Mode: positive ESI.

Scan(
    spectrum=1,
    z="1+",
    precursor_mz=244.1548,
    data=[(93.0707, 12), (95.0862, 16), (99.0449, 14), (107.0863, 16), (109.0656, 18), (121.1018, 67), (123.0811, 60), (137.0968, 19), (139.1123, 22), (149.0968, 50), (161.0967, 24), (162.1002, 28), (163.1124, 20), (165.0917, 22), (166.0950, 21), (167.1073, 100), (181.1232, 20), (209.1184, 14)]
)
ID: The ion is C12H22NO4+. Estimated probability 1.00. Elutes at 803 s.
Assigned peaks: 209.1184: C12H17O3+ (H2O + NH3 lost) | 181.1232: C11H17O2+ (CH5NO2 lost) | 167.1073: C10H15O2+ (C2H7NO2 lost) | 165.0917: C10H13O2+ (C2H9NO2 lost) | 163.1124: C11H15O+ (CH7NO3 lost) | 161.0967: C11H13O+ (CH9NO3 lost) | 149.0968: C10H13O+ (C2H9NO3 lost) | 139.1123: C9H15O+ | 137.0968: C9H13O+ | 123.0811: C8H11O+ | 121.1018: C9H13+ | 109.0656: C7H9O+ | 107.0863: C8H11+ | 99.0449: C5H7O2+ | 95.0862: C7H11+ | 93.0707: C7H9+

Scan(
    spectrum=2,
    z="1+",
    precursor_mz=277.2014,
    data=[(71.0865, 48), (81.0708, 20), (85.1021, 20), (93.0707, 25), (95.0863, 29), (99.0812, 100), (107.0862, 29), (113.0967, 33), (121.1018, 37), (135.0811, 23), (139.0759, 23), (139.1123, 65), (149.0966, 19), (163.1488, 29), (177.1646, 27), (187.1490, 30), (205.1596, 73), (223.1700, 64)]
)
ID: Ion C14H29O5+, likely [M+H]+ of C14H28O5; structure open. Estimated probability 0.99. Elutes at 803 s.
Assigned peaks: 223.1700: C14H23O2+ (3 H2O lost) | 205.1596: C14H21O+ (H8O4 lost) | 187.1490: C14H19+ (H10O5 lost) | 177.1646: C13H21+ | 163.1488: C12H19+ | 149.0966: C10H13O+ | 139.1123: C9H15O+ | 139.0759: C8H11O2+ | 135.0811: C9H11O+ | 121.1018: C9H13+ | 113.0967: C7H13O+ | 107.0862: C8H11+ | 99.0812: C6H11O+ | 95.0863: C7H11+ | 93.0707: C7H9+ | 85.1021: C6H13+ | 81.0708: C6H9+ | 71.0865: C5H11+

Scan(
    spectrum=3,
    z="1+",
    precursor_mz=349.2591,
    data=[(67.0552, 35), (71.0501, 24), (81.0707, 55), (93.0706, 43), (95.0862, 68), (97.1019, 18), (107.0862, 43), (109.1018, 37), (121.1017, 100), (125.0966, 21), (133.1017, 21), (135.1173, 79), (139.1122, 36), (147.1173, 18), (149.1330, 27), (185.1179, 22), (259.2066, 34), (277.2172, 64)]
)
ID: Ion C18H37O6+, likely [M+H]+ of C18H36O6; structure open. Estimated probability 0.97. Elutes at 804 s.
Assigned peaks: 277.2172: C18H29O2+ (H8O4 lost) | 259.2066: C18H27O+ (H10O5 lost) | 185.1179: C10H17O3+ | 149.1330: C11H17+ | 147.1173: C11H15+ | 139.1122: C9H15O+ | 135.1173: C10H15+ | 133.1017: C10H13+ | 125.0966: C8H13O+ | 121.1017: C9H13+ | 109.1018: C8H13+ | 107.0862: C8H11+ | 97.1019: C7H13+ | 95.0862: C7H11+ | 93.0706: C7H9+ | 81.0707: C6H9+ | 71.0501: C4H7O+ | 67.0552: C5H7+
Possible structures for C18H36O6 [M+H]+ (probability): 9,10,12,13-Tetrahydroxyoctadecanoic acid, CCCCCC(O)C(O)CC(O)C(O)CCCCCCCC(=O)O, p=19% | O=C(O)CCCCCCCC(O)CCC(O)C(O)CCCCCO (in silico), p=5% | other, p=76%

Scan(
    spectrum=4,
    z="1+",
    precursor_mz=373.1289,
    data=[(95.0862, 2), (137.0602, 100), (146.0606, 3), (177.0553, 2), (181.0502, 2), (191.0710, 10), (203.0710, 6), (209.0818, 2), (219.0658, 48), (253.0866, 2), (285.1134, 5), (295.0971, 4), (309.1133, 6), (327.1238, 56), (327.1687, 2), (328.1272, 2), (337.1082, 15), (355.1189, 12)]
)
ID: The ion is C20H21O7+. Estimated probability 1.00. Elutes at 804 s.
Assigned peaks: 355.1189: C20H19O6+ (H2O lost) | 337.1082: C20H17O5+ (2 H2O lost) | 327.1238: C19H19O5+ (CH2O2 lost) | 309.1133: C19H17O4+ (CH2O2 + H2O lost) | 285.1134: C17H17O4+ (C3H4O3 lost) | 219.0658: C12H11O4+ | 203.0710: C12H11O3+ | 191.0710: C11H11O3+ | 137.0602: C8H9O2+

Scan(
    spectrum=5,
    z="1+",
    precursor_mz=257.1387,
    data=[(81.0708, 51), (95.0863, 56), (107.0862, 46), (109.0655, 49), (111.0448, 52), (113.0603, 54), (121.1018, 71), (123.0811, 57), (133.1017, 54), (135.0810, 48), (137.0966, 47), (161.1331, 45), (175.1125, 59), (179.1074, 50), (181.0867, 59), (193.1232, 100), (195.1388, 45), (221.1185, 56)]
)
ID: Ion C13H21O5+, likely [M+H]+ of C13H20O5; structure open. Estimated probability 0.83. Elutes at 805 s.
Assigned peaks: 221.1185: C13H17O3+ (2 H2O lost) | 195.1388: C12H19O2+ (CH2O3 lost) | 193.1232: C12H17O2+ (CH2O2 + H2O lost) | 181.0867: C10H13O3+ (C3H8O2 lost) | 179.1074: C11H15O2+ (C2H6O3 lost) | 175.1125: C12H15O+ (CH6O4 lost) | 161.1331: C12H17+ (CH4O5 lost) | 137.0966: C9H13O+ | 135.0810: C9H11O+ | 133.1017: C10H13+ | 123.0811: C8H11O+ | 121.1018: C9H13+ | 113.0603: C6H9O2+ | 111.0448: C6H7O2+ | 109.0655: C7H9O+ | 107.0862: C8H11+ | 95.0863: C7H11+ | 81.0708: C6H9+

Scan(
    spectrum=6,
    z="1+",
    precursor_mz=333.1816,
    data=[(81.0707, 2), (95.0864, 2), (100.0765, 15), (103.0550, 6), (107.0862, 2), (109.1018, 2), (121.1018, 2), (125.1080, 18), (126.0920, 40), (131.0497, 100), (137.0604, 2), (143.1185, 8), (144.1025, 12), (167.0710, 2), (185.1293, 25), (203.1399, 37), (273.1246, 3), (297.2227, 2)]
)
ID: Ion C18H25N2O4+, likely [M+H]+ of C18H24N2O4; structure open. Likely class: Cinnamic acids and derivatives. Estimated probability 0.94. Elutes at 806 s.
Assigned peaks: 203.1399: C9H19N2O3+ | 185.1293: C9H17N2O2+ | 144.1025: C7H14NO2+ | 143.1185: C7H15N2O+ | 131.0497: C9H7O+ | 126.0920: C7H12NO+ | 125.1080: C7H13N2+ | 103.0550: C8H7+ | 100.0765: C5H10NO+

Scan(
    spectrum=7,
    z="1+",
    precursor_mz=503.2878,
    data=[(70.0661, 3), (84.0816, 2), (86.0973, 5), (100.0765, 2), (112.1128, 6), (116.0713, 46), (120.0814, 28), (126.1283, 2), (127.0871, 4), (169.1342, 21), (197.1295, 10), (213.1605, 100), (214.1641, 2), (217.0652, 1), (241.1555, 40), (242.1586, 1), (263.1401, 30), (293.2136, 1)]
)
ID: The ion is C26H39N4O6+. Estimated probability 0.96. Elutes at 806 s.
Assigned peaks: 263.1401: C14H19N2O3+ | 241.1555: C12H21N2O3+ | 213.1605: C11H21N2O2+ | 197.1295: C10H17N2O2+ | 169.1342: C9H17N2O+ | 120.0814: C8H10N+ | 116.0713: C5H10NO2+ | 112.1128: C7H14N+ | 86.0973: C5H12N+

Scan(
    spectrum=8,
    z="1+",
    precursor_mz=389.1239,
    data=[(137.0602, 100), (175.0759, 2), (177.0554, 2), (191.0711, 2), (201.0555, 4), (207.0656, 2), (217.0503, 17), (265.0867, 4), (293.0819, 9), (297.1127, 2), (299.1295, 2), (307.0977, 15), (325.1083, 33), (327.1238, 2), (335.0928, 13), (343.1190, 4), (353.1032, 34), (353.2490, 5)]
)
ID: The ion is C20H21O8+. Estimated probability 0.98. Elutes at 807 s.
Assigned peaks: 353.1032: C20H17O6+ (2 H2O lost) | 343.1190: C19H19O6+ (CH2O2 lost) | 335.0928: C20H15O5+ (3 H2O lost) | 325.1083: C19H17O5+ (CH2O2 + H2O lost) | 307.0977: C19H15O4+ (CH6O4 lost) | 293.0819: C18H13O4+ (C2H8O4 lost) | 217.0503: C12H9O4+ | 201.0555: C12H9O3+ | 137.0602: C8H9O2+

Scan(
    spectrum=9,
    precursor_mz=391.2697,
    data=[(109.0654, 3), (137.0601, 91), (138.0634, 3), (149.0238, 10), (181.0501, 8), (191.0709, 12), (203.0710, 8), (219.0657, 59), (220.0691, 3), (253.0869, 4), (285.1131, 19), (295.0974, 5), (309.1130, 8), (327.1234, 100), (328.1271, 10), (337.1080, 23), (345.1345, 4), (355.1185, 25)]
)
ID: No annotation. Elutes at 807 s.

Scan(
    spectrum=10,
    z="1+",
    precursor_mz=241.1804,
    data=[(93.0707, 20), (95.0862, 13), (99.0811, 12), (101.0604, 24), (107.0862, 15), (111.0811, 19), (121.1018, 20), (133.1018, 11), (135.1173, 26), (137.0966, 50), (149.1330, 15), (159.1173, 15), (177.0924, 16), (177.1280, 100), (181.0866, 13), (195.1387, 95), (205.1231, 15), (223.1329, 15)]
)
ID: The ion is C14H25O3+. Estimated probability 0.98. Elutes at 808 s.
Assigned peaks: 195.1387: C12H19O2+ (C2H6O lost) | 177.1280: C12H17O+ (C2H8O2 lost) | 159.1173: C12H15+ (C2H10O3 lost) | 149.1330: C11H17+ (C3H8O3 lost) | 137.0966: C9H13O+ | 135.1173: C10H15+ | 121.1018: C9H13+ | 111.0811: C7H11O+ | 107.0862: C8H11+ | 101.0604: C5H9O2+ | 99.0811: C6H11O+ | 95.0862: C7H11+ | 93.0707: C7H9+

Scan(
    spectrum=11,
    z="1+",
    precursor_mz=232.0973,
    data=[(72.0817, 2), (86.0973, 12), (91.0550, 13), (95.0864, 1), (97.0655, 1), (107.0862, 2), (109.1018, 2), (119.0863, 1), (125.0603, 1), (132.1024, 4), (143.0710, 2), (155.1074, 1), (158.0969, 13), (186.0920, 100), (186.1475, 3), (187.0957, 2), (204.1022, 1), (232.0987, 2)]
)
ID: Ion C13H14NO3+, likely [M+H]+ of C13H13NO3; structure open. Estimated probability 0.86. Elutes at 809 s.
Assigned peaks: 232.0987: precursor | 186.0920: C12H12NO+ (CH2O2 lost) | 158.0969: C11H12N+ (C2H2O3 lost) | 91.0550: C7H7+

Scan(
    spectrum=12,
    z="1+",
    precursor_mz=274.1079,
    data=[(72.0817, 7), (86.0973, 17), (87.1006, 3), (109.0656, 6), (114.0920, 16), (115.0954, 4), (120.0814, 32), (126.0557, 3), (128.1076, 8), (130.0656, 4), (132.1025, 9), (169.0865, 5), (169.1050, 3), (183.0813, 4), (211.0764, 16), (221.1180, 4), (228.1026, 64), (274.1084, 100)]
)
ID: Ion C15H16NO4+, likely [M+H]+ of C15H15NO4; structure open. Likely class: Carboxylic acids and derivatives. Estimated probability 0.90. Elutes at 809 s.
Assigned peaks: 274.1084: precursor | 228.1026: C14H14NO2+ (CH2O2 lost) | 211.0764: C14H11O2+ (CH5NO2 lost) | 183.0813: C13H11O+ (C2H5NO3 lost) | 169.0865: C9H13O3+ | 130.0656: C9H8N+ | 126.0557: C6H8NO2+ | 120.0814: C8H10N+ | 109.0656: C7H9O+ | 72.0817: C4H10N+

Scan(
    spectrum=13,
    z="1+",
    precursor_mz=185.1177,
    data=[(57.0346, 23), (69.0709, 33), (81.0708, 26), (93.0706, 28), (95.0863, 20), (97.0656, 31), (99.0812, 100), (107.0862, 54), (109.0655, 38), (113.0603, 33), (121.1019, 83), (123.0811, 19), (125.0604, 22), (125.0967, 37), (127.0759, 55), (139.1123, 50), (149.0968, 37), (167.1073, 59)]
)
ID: Ion C10H17O3+, likely [M+H]+ of C10H16O3; structure open. Estimated probability 0.84. Elutes at 811 s.
Assigned peaks: 167.1073: C10H15O2+ (H2O lost) | 149.0968: C10H13O+ (2 H2O lost) | 139.1123: C9H15O+ (CH2O2 lost) | 127.0759: C7H11O2+ (C3H6O lost) | 125.0967: C8H13O+ (C2H4O2 lost) | 125.0604: C7H9O2+ (C3H8O lost) | 123.0811: C8H11O+ (C2H6O2 lost) | 121.1019: C9H13+ (CH2O2 + H2O lost) | 113.0603: C6H9O2+ (C4H8O lost) | 109.0655: C7H9O+ (C3H8O2 lost) | 107.0862: C8H11+ (C2H6O3 lost) | 99.0812: C6H11O+ (C4H6O2 lost) | 97.0656: C6H9O+ (C4H8O2 lost) | 95.0863: C7H11+ (C3H6O3 lost) | 93.0706: C7H9+ (C3H8O3 lost) | 81.0708: C6H9+ | 69.0709: C5H9+ | 57.0346: C3H5O+

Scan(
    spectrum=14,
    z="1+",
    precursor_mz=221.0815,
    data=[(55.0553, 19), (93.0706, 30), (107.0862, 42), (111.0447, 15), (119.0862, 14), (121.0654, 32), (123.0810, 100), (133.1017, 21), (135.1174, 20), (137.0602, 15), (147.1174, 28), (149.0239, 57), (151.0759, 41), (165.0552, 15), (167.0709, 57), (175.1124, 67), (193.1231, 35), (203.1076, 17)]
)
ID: The ion is C12H13O4+. Estimated probability 0.98. Elutes at 811 s.
Assigned peaks: 167.0709: C9H11O3+ (C3H2O lost) | 165.0552: C9H9O3+ (C3H4O lost) | 151.0759: C9H11O2+ (C3H2O2 lost) | 149.0239: C8H5O3+ (C4H8O lost) | 137.0602: C8H9O2+ (C4H4O2 lost) | 133.1017: C10H13+ (C2O4 lost) | 123.0810: C8H11O+ (C4H2O3 lost) | 121.0654: C8H9O+ | 119.0862: C9H11+ | 111.0447: C6H7O2+ | 107.0862: C8H11+ | 93.0706: C7H9+ | 55.0553: C4H7+

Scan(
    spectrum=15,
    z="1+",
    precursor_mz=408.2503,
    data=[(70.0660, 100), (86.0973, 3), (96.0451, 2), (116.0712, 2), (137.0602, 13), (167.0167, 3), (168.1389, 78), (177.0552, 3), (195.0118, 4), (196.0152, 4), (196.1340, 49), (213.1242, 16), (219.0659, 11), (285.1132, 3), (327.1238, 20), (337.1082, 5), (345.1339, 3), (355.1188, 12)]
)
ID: Ion C21H34N3O5+, likely [M+H]+ of C21H33N3O5; structure open. Estimated probability 0.96. Elutes at 811 s.
Assigned peaks: 219.0659: C12H11O4+ | 213.1242: C10H17N2O3+ | 196.1340: C11H18NO2+ | 168.1389: C10H18NO+ | 137.0602: C8H9O2+ | 70.0660: C4H8N+
Possible structures for C21H33N3O5 [M+H]+ (probability): CC(C)CCC(=O)N1CCCC1C(=O)N1CCCC1C(=O)N1CCCC1C(=O)O (in silico), p=20% | other, p=80%

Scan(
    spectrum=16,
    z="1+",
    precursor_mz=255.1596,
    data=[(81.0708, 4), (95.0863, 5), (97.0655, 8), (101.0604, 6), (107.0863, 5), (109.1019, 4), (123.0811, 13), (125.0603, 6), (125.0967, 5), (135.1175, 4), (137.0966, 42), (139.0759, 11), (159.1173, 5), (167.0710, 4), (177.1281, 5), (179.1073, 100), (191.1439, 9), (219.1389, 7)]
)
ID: The ion is C14H23O4+. Estimated probability 1.00. Elutes at 811 s.
Assigned peaks: 219.1389: C14H19O2+ (2 H2O lost) | 191.1439: C13H19O+ (CH2O2 + H2O lost) | 179.1073: C11H15O2+ (C3H8O2 lost) | 177.1281: C12H17O+ (C2H6O3 lost) | 167.0710: C9H11O3+ (C5H12O lost) | 159.1173: C12H15+ (C2H8O4 lost) | 139.0759: C8H11O2+ | 137.0966: C9H13O+ | 125.0967: C8H13O+ | 125.0603: C7H9O2+ | 123.0811: C8H11O+ | 109.1019: C8H13+ | 107.0863: C8H11+ | 101.0604: C5H9O2+ | 97.0655: C6H9O+ | 95.0863: C7H11+

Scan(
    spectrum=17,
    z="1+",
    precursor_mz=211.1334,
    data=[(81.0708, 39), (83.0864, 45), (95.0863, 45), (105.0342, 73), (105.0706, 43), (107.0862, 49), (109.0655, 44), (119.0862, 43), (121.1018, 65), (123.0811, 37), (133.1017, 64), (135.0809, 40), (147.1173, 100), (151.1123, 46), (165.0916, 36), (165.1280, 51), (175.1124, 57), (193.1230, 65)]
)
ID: Ion C12H19O3+, likely [M+H]+ of C12H18O3; structure open. Estimated probability 0.84. Elutes at 811 s.
Assigned peaks: 193.1230: C12H17O2+ (H2O lost) | 175.1124: C12H15O+ (2 H2O lost) | 165.1280: C11H17O+ (CH2O2 lost) | 165.0916: C10H13O2+ (C2H6O lost) | 151.1123: C10H15O+ (C2H4O2 lost) | 147.1173: C11H15+ (CH2O2 + H2O lost) | 135.0809: C9H11O+ (C3H8O2 lost) | 133.1017: C10H13+ (C2H6O3 lost) | 123.0811: C8H11O+ (C4H8O2 lost) | 121.1018: C9H13+ (C3H6O3 lost) | 119.0862: C9H11+ (C3H8O3 lost) | 109.0655: C7H9O+ | 107.0862: C8H11+ | 105.0706: C8H9+ | 105.0342: C7H5O+ | 95.0863: C7H11+ | 83.0864: C6H11+ | 81.0708: C6H9+

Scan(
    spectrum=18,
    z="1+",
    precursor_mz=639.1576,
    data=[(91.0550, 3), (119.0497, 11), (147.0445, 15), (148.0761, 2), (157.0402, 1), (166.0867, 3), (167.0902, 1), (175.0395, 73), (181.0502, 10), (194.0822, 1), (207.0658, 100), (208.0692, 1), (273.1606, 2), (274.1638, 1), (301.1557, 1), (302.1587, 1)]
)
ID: The ion is C28H31O17+. Estimated probability 0.99. Elutes at 813 s.
Assigned peaks: 207.0658: C11H11O4+ | 181.0502: C9H9O4+ | 175.0395: C10H7O3+ | 147.0445: C9H7O2+ | 119.0497: C8H7O+

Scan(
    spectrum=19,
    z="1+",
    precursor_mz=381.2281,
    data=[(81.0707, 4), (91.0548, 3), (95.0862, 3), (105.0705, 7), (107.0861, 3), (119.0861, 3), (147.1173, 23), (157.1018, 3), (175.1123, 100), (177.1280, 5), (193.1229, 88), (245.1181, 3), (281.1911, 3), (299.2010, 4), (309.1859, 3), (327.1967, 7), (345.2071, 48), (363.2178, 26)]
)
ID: Ion C21H33O6+, likely [M+H]+ of C21H32O6; structure open. Estimated probability 0.74. Elutes at 813 s.
Assigned peaks: 363.2178: C21H31O5+ (H2O lost) | 345.2071: C21H29O4+ (2 H2O lost) | 327.1967: C21H27O3+ (3 H2O lost) | 299.2010: C20H27O2+ (CH6O4 lost) | 193.1229: C12H17O2+ | 177.1280: C12H17O+ | 175.1123: C12H15O+ | 147.1173: C11H15+ | 105.0705: C8H9+

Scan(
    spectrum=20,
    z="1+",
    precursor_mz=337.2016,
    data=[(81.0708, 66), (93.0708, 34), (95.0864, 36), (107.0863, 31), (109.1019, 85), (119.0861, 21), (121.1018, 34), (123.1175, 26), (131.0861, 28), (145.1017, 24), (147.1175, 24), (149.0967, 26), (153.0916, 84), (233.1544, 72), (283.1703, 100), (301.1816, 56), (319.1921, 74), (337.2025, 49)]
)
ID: The ion is C19H29O5+. Estimated probability 0.98. Elutes at 813 s.
Assigned peaks: 337.2025: precursor | 319.1921: C19H27O4+ (H2O lost) | 301.1816: C19H25O3+ (2 H2O lost) | 283.1703: C19H23O2+ (3 H2O lost) | 233.1544: C15H21O2+ | 153.0916: C9H13O2+ | 149.0967: C10H13O+ | 147.1175: C11H15+ | 145.1017: C11H13+ | 131.0861: C10H11+ | 123.1175: C9H15+ | 121.1018: C9H13+ | 119.0861: C9H11+ | 109.1019: C8H13+ | 107.0863: C8H11+ | 95.0864: C7H11+ | 93.0708: C7H9+ | 81.0708: C6H9+

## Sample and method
Organism or sample type: Mus musculus
Acquired on: Q-Exactive
Preparation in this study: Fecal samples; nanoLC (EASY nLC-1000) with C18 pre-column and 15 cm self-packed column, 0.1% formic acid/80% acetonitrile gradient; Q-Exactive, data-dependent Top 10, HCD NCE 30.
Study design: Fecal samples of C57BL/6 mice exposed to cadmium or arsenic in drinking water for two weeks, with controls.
Method: nanoLC Q-Exactive positive DDA
Strain: C57BL/6
Medium: drinking water
Material: feces
Time: 2 weeks exposure
Dataset: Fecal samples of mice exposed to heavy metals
